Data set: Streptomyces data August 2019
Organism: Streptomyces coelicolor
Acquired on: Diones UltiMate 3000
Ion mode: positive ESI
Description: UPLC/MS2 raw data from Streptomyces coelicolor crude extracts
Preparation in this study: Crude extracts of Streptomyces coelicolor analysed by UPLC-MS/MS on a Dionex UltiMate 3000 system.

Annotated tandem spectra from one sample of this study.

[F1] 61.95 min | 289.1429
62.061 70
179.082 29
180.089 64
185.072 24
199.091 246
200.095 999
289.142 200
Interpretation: Unknown.

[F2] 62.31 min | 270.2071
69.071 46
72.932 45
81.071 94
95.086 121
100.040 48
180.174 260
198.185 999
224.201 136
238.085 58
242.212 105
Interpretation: Assigned ions: 224.201 C14H26NO+, 198.185 C12H24NO+, 180.174 C12H22N+, 95.086 C7H11+. Composition C15H28NO3+; not identified further.
Structure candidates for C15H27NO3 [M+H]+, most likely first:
12-(prop-2-enoylamino)dodecanoic acid, C=CC(=O)NCCCCCCCCCCCC(=O)O 44%
other 56%

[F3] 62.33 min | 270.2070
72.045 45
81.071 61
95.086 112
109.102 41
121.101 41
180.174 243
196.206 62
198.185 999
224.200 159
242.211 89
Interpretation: Fragments: 198.185 C12H24NO+, 180.174 C12H22N+. Composition C15H28NO3+; not identified further.
Structure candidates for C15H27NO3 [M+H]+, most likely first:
12-(prop-2-enoylamino)dodecanoic acid, C=CC(=O)NCCCCCCCCCCCC(=O)O 44%
other 56%

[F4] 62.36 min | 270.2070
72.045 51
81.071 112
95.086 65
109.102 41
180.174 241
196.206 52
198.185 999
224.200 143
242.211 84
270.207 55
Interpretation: Fragments: 242.211 C14H28NO2+, 224.200 C14H26NO+, 198.185 C12H24NO+, 180.174 C12H22N+, 95.086 C7H11+, 81.071 C6H9+. Composition C15H28NO3+; not identified further.
Structure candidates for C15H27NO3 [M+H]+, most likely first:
12-(prop-2-enoylamino)dodecanoic acid, C=CC(=O)NCCCCCCCCCCCC(=O)O 44%
other 56%

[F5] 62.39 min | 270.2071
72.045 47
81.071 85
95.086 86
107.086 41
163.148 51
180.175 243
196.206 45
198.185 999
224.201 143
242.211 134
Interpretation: Composition C15H28NO3+; not identified further.
Structure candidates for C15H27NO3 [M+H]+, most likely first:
12-(prop-2-enoylamino)dodecanoic acid, C=CC(=O)NCCCCCCCCCCCC(=O)O 44%
other 56%

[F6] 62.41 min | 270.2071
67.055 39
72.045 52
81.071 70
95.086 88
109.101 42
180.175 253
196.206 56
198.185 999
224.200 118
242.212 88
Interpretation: Fragments: 224.200 C14H26NO+, 198.185 C12H24NO+, 180.175 C12H22N+. Composition C15H28NO3+; not identified further.
Structure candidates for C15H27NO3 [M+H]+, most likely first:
12-(prop-2-enoylamino)dodecanoic acid, C=CC(=O)NCCCCCCCCCCCC(=O)O 44%
other 56%

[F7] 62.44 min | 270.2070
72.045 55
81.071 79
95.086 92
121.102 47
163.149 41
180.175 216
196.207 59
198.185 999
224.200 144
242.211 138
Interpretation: Assigned ions: 198.185 C12H24NO+, 180.175 C12H22N+. Composition C15H28NO3+; not identified further.
Structure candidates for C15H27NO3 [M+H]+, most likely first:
12-(prop-2-enoylamino)dodecanoic acid, C=CC(=O)NCCCCCCCCCCCC(=O)O 44%
other 56%

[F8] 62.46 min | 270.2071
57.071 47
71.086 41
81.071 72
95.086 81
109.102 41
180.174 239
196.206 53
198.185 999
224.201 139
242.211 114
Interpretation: Composition C15H28NO3+; not identified further.
Structure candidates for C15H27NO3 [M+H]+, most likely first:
12-(prop-2-enoylamino)dodecanoic acid, C=CC(=O)NCCCCCCCCCCCC(=O)O 44%
other 56%

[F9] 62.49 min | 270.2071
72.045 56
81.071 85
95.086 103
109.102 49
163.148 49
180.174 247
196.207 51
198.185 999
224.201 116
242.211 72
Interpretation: Fragment formulas: 198.185 C12H24NO+, 180.174 C12H22N+. Composition C15H28NO3+; not identified further.
Structure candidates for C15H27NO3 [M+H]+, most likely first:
12-(prop-2-enoylamino)dodecanoic acid, C=CC(=O)NCCCCCCCCCCCC(=O)O 44%
other 56%

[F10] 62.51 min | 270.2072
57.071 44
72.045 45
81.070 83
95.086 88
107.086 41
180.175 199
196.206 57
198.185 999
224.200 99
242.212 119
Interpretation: Composition C15H28NO3+; not identified further.
Structure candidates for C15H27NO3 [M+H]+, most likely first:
12-(prop-2-enoylamino)dodecanoic acid, C=CC(=O)NCCCCCCCCCCCC(=O)O 44%
other 56%

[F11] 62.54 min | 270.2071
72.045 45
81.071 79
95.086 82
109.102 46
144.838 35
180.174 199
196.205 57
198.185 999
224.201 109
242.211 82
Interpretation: Assigned ions: 242.211 C14H28NO2+, 224.201 C14H26NO+, 198.185 C12H24NO+, 180.174 C12H22N+, 95.086 C7H11+, 81.071 C6H9+. Composition C15H28NO3+; not identified further.
Structure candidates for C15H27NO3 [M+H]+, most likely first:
12-(prop-2-enoylamino)dodecanoic acid, C=CC(=O)NCCCCCCCCCCCC(=O)O 44%
other 56%

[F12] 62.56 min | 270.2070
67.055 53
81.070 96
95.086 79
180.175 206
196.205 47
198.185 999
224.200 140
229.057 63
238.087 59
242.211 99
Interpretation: Composition C15H28NO3+; not identified further.
Structure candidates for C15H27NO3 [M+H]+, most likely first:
12-(prop-2-enoylamino)dodecanoic acid, C=CC(=O)NCCCCCCCCCCCC(=O)O 44%
other 56%

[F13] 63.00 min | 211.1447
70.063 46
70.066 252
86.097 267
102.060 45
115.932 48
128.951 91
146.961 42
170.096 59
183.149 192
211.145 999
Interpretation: Likely formula C11H18N2O2 ([M+H]+, ion C11H19N2O2+). Class: Carboxylic acids and derivatives.
Structure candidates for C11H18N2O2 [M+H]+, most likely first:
Cyclo(proline-leucine), CC(C)CC1NC(=O)C2CCCN2C1=O 46%
other 54%

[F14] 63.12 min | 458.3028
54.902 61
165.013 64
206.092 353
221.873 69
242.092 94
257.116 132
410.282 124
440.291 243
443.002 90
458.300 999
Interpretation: Composition C26H40N3O4+; not identified further.

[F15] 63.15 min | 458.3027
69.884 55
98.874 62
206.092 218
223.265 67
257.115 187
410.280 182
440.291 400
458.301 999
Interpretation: Composition C26H40N3O4+; not identified further.

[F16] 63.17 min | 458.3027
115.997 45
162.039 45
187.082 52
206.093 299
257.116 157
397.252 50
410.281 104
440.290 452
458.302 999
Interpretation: Peaks explained: 440.290 C26H38N3O3+, 206.093 C10H12N3O2+. Composition C26H40N3O4+; not identified further.

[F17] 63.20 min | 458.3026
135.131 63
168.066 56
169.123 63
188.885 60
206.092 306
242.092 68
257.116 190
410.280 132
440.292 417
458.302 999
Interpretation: Composition C26H40N3O4+; not identified further.

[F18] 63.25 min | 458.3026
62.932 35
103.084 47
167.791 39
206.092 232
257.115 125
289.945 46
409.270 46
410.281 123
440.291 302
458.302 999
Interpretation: Composition C26H40N3O4+; not identified further.

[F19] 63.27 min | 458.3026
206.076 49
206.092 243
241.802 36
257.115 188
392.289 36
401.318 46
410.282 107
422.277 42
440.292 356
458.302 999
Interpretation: Main product ions: 440.292 C26H38N3O3+, 206.092 C10H12N3O2+. Composition C26H40N3O4+; not identified further.

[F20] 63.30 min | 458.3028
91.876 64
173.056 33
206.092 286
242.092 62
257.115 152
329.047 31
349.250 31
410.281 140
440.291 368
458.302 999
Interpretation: Main product ions: 440.291 C26H38N3O3+, 410.281 C25H36N3O2+, 349.250 C20H33N2O3+, 206.092 C10H12N3O2+, 173.056 C6H9N2O4+. Composition C26H40N3O4+; not identified further.

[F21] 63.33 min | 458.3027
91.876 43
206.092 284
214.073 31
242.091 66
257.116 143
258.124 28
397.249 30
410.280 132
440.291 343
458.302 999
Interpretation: Assigned ions: 440.291 C26H38N3O3+, 410.280 C25H36N3O2+, 206.092 C10H12N3O2+. Composition C26H40N3O4+; not identified further.

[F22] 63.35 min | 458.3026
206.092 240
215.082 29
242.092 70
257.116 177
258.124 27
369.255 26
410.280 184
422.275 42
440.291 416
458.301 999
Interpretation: Composition C26H40N3O4+; not identified further.

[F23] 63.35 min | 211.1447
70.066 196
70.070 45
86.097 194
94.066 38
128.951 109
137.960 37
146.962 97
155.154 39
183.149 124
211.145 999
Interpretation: Likely formula C11H18N2O2 ([M+H]+, ion C11H19N2O2+). Class: Carboxylic acids and derivatives.
Structure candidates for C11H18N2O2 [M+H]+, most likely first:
Cyclo(proline-leucine), CC(C)CC1NC(=O)C2CCCN2C1=O 35%
other 65%

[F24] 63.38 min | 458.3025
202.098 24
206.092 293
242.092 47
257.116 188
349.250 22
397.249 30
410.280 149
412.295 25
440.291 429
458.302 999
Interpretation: Main product ions: 440.291 C26H38N3O3+, 410.280 C25H36N3O2+, 397.249 C24H33N2O3+, 242.092 C13H12N3O2+, 206.092 C10H12N3O2+, 202.098 C11H12N3O+. Composition C26H40N3O4+; not identified further.

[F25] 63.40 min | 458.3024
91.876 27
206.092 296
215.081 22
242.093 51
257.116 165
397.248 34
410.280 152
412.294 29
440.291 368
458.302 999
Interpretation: Composition C26H40N3O4+; not identified further.

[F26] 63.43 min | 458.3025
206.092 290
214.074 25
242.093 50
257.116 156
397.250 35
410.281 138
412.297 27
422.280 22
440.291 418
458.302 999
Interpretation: Assigned ions: 440.291 C26H38N3O3+, 410.281 C25H36N3O2+, 242.093 C13H12N3O2+, 206.092 C10H12N3O2+. Composition C26H40N3O4+; not identified further.

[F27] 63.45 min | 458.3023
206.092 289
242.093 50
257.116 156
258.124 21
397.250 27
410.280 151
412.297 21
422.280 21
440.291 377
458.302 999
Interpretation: Assigned ions: 440.291 C26H38N3O3+, 206.092 C10H12N3O2+. Composition C26H40N3O4+; not identified further.

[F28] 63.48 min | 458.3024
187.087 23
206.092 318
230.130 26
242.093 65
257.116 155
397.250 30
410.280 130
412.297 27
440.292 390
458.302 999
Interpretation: Composition C26H40N3O4+; not identified further.

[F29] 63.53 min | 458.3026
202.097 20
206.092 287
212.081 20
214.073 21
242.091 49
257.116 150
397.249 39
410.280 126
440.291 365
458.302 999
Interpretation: Fragments: 440.291 C26H38N3O3+, 410.280 C25H36N3O2+, 206.092 C10H12N3O2+. Composition C26H40N3O4+; not identified further.

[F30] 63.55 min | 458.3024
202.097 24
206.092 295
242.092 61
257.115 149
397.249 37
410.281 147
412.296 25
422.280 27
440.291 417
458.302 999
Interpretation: Fragment formulas: 440.291 C26H38N3O3+, 206.092 C10H12N3O2+. Composition C26H40N3O4+; not identified further.

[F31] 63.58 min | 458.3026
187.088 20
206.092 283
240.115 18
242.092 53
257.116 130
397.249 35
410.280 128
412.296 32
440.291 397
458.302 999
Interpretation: Composition C26H40N3O4+; not identified further.

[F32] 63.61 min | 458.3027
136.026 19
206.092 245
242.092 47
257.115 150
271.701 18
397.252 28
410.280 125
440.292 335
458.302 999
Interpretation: Composition C26H40N3O4+; not identified further.

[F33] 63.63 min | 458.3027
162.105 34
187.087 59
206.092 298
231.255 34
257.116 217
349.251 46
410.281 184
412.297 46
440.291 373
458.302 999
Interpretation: Fragment formulas: 440.291 C26H38N3O3+, 410.281 C25H36N3O2+, 206.092 C10H12N3O2+, 187.087 C11H11N2O+. Composition C26H40N3O4+; not identified further.

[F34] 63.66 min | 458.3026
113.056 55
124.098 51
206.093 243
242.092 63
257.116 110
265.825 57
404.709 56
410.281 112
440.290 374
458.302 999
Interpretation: Composition C26H40N3O4+; not identified further.

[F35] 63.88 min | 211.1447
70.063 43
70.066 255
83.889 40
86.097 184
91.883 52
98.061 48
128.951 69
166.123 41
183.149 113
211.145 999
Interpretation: Peaks explained: 183.149 C10H19N2O+, 166.123 C10H16NO+, 98.061 C5H8NO+, 86.097 C5H12N+, 70.066 C4H8N+. Composition C11H19N2O2+; not identified further. Class: Carboxylic acids and derivatives.
Structure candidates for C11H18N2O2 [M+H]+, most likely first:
Cyclo(proline-leucine), CC(C)CC1NC(=O)C2CCCN2C1=O 7%
CCCCC1NC(=O)C2CCCN2C1=O 4%
other 89%

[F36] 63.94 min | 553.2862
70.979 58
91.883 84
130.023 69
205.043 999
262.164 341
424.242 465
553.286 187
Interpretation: Not annotated.

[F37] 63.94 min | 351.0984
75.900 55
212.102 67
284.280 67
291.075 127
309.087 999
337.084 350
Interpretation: Likely formula C19H14N2O5 ([M+H]+, ion C19H15N2O5+).
Structure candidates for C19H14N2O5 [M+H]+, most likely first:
COC(=O)c1cc2c([nH]c3ccccc32)c(-c2ccc(C(=O)OC)o2)n1 (in silico) 16%
other 84%

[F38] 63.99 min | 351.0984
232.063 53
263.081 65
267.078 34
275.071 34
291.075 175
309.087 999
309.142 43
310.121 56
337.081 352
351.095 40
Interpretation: Likely formula C19H14N2O5 ([M+H]+, ion C19H15N2O5+).
Structure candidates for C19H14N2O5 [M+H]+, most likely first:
COC(=O)c1cc2c([nH]c3ccccc32)c(-c2ccc(C(=O)OC)o2)n1 (in silico) 16%
other 84%
